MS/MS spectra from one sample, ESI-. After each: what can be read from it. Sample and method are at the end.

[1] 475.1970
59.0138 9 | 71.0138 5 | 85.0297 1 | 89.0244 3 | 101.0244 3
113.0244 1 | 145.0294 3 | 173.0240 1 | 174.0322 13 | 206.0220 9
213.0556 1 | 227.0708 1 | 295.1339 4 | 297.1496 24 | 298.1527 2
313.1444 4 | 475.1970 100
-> Ion formula probably C25H31O9-. Confidence 0.80. CE 27.5.
Peak assignments: 475.1970 precursor; 313.1444 C19H21O4- (C6H10O5 lost); 297.1496 C19H21O3- (C6H10O6 lost); 295.1339 C19H19O3- (C6H12O6 lost); 213.0556 C13H9O3-; 206.0220 C10H6O5-•; 174.0322 C10H6O3-•; 145.0294 C9H5O2-; 113.0244 C5H5O3-; 101.0244 C4H5O3-; 89.0244 C3H5O3-; 85.0297 C4H5O2-; 71.0138 C3H3O2-; 59.0138 C2H3O2-

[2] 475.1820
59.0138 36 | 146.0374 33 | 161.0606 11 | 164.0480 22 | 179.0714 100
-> Ion formula C21H31O12-; adduct and structure open. Confidence 0.98. CE 27.5.
Peak assignments: 179.0714 C10H11O3-; 164.0480 C9H8O3-•; 161.0606 C10H9O2-; 146.0374 C9H6O2-•; 59.0138 C2H3O2-
Ranked candidates for C19H28O10 [M+CH3COO]-: 24% COc1cc(C=CCO)ccc1OC(CO)COC1OC(CO)C(O)C(O)C1O; 4% COc1cc(C=CCOC(CO)COC2OC(CO)C(O)C(O)C2O)ccc1O; 72% other

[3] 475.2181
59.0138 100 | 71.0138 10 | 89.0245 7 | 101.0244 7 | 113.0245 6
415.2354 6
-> Ion C22H35O11-, likely [M-H]- of C22H36O11; structure open. Confidence 0.95. CE 27.5.
Peak assignments: 113.0245 C5H5O3-; 101.0244 C4H5O3-; 89.0245 C3H5O3-; 71.0138 C3H3O2-; 59.0138 C2H3O2-

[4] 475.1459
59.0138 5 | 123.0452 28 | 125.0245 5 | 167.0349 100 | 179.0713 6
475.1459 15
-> Ion C20H27O13-, likely [M-H]- of C20H28O13; structure open. Confidence 0.99. CE 27.5.
Peak assignments: 475.1459 precursor; 179.0713 C10H11O3-; 167.0349 C8H7O4-; 125.0245 C6H5O3-; 123.0452 C7H7O2-; 59.0138 C2H3O2-
Ranked candidates for C20H28O13 [M-H]-: 30% CC(=O)c1c(O)cc(OC2OC(CO)C(O)C(O)C2OC2OC(C)C(O)C(O)C2O)cc1O; 70% other

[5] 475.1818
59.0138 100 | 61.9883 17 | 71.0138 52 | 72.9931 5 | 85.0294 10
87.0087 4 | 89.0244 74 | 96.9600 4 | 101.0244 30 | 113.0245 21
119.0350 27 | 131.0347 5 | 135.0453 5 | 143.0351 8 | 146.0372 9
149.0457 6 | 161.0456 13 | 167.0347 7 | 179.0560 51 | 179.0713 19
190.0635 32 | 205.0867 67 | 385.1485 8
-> Ion formula C21H31O12-; adduct and structure open. Confidence 1.00. CE 27.5.
Peak assignments: 205.0867 C12H13O3-; 190.0635 C11H10O3-•; 179.0713 C10H11O3-; 179.0560 C6H11O6-; 167.0347 C8H7O4-; 161.0456 C6H9O5-; 149.0457 C5H9O5-; 143.0351 C6H7O4-; 135.0453 C8H7O2-; 131.0347 C5H7O4-; 119.0350 C4H7O4-; 113.0245 C5H5O3-; 101.0244 C4H5O3-; 89.0244 C3H5O3-; 87.0087 C3H3O3-; 85.0294 C4H5O2-; 72.9931 C2HO3-; 71.0138 C3H3O2-; 59.0138 C2H3O2-

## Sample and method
Organism listed for the study: Zanthoxylum armatum
Acquired on: Q Exactive
Data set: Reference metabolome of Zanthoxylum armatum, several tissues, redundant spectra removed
